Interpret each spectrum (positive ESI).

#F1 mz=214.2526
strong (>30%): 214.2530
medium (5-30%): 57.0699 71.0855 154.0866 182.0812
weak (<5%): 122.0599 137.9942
The ion is C14H32N+. Likely class: Organonitrogen compounds. Retention 54 s. Collision energy 50.
Fragment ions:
- m/z 57.0699 C4H9+
- m/z 71.0855 C5H11+
- m/z 214.2530 C14H32N+ (precursor)

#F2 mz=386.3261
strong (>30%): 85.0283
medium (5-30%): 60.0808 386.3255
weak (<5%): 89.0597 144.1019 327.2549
The ion is C22H44NO4+. Likely class: Fatty Acyls. Retention 54 s. Collision energy 50.
Fragment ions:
- m/z 60.0808 C3H10N+
- m/z 85.0283 C4H5O2+
- m/z 386.3255 C22H44NO4+ (precursor)

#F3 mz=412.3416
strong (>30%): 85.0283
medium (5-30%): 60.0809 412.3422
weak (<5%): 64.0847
The ion is C24H46NO4+. Likely class: Fatty Acyls. Retention 54 s. Collision energy 50.
Fragment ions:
- m/z 60.0809 C3H10N+
- m/z 85.0283 C4H5O2+
- m/z 412.3422 C24H46NO4+ (precursor)

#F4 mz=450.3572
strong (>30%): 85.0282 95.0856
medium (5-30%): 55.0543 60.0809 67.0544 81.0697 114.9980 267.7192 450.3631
The ion is C27H48NO4+. Likely class: Fatty Acyls. Retention 54 s. Collision energy 50.
Fragment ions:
- m/z 55.0543 C4H7+
- m/z 60.0809 C3H10N+
- m/z 67.0544 C5H7+
- m/z 81.0697 C6H9+
- m/z 85.0282 C4H5O2+
- m/z 95.0856 C7H11+

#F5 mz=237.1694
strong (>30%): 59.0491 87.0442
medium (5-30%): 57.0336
Ion C11H25O5+, likely [M+H]+ of C11H24O5; structure open. Likely class: Organooxygen compounds. Retention 55 s. Collision energy 50.
Ranked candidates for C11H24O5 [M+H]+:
- 1,1-diethoxy-2-[2-(2-methoxyethoxy)ethoxy]ethane, CCOC(COCCOCCOC)OCC (0.36)
- not listed (0.64)
Fragment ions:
- m/z 57.0336 C3H5O+
- m/z 59.0491 C3H7O+
- m/z 87.0442 C4H7O2+

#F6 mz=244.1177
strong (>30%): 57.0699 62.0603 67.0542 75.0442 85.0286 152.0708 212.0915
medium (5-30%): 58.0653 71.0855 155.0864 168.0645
Tentative composition C11H18NO5+. Retention 55 s. Collision energy 50.
Fragment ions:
- m/z 57.0699 C4H9+
- m/z 58.0653 C3H8N+
- m/z 62.0603 C2H8NO+
- m/z 67.0542 C5H7+
- m/z 71.0855 C5H11+
- m/z 75.0442 C3H7O2+
- m/z 85.0286 C4H5O2+
- m/z 152.0708 C8H10NO2+
- m/z 168.0645 C8H10NO3+
- m/z 212.0915 C10H14NO4+

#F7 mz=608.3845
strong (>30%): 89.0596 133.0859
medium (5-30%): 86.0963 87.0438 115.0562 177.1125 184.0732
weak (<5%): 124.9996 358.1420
Best structure, with high confidence: HO-PEG13-OH, OCCOCCOCCOCCOCCOCCOCCOCCOCCOCCOCCOCCOCCO (C26H54O14, [M+NH4]+). Likely class: Organooxygen compounds. Retention 55 s. Collision energy 50.
Ranked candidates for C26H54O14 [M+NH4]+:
- HO-PEG13-OH, OCCOCCOCCOCCOCCOCCOCCOCCOCCOCCOCCOCCOCCO (0.94)
- not listed (0.06)
Fragment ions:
- m/z 87.0438 C4H7O2+
- m/z 89.0596 C4H9O2+
- m/z 133.0859 C6H13O3+
- m/z 177.1125 C8H17O4+
- m/z 184.0732 C9H12O4+•

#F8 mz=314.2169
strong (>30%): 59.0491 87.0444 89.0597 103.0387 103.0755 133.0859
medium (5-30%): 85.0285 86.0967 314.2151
Ion C13H32NO7+, likely [M+NH4]+ of C13H28O7; structure open. Retention 55 s. Collision energy 50.
Ranked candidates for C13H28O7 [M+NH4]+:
- hexaethylene glycol monomethyl ether, COCCOCCOCCOCCOCCOCCO (0.43)
- COCCOCCOCCOCCOCC(OC)OC (in silico) (0.05)
- not listed (0.52)
Fragment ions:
- m/z 59.0491 C3H7O+
- m/z 85.0285 C4H5O2+
- m/z 87.0444 C4H7O2+
- m/z 89.0597 C4H9O2+
- m/z 103.0387 C4H7O3+
- m/z 103.0755 C5H11O2+
- m/z 133.0859 C6H13O3+
- m/z 314.2151 C13H32NO7+ (precursor)

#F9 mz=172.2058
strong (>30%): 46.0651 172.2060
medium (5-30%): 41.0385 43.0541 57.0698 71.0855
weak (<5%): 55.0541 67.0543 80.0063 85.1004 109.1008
Ion C11H26N+, likely [M+H]+ of C11H25N; structure open. Retention 56 s. Collision energy 50.
Ranked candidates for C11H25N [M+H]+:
- N,N-dimethylnonan-1-amine, CCCCCCCCCN(C)C (0.46)
- not listed (0.54)
Fragment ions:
- m/z 41.0385 C3H5+
- m/z 43.0541 C3H7+
- m/z 46.0651 C2H8N+
- m/z 55.0541 C4H7+
- m/z 57.0698 C4H9+
- m/z 71.0855 C5H11+
- m/z 85.1004 C6H13+
- m/z 172.2060 C11H26N+ (precursor)

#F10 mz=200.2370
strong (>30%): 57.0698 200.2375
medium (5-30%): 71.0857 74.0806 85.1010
The ion is C13H30N+. Likely class: Organonitrogen compounds. Retention 56 s. Collision energy 50.
Fragment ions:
- m/z 57.0698 C4H9+
- m/z 71.0857 C5H11+
- m/z 85.1010 C6H13+
- m/z 200.2375 C13H30N+ (precursor)

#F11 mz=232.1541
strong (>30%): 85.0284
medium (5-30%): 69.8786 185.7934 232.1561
The ion is C11H22NO4+. Retention 66 s. Collision energy 50.
Fragment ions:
- m/z 85.0284 C4H5O2+
- m/z 232.1561 C11H22NO4+ (precursor)

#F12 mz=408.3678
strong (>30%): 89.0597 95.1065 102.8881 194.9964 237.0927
Not annotated. Retention 85 s. Collision energy 50.

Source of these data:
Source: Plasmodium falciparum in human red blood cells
Instrument: Thermo Orbitrap Exploris 240
Treatment: vehicle (DMSO)
Time: 8 h
Health: infected
Strain: PfD7-GFP
Material: red blood cells
Run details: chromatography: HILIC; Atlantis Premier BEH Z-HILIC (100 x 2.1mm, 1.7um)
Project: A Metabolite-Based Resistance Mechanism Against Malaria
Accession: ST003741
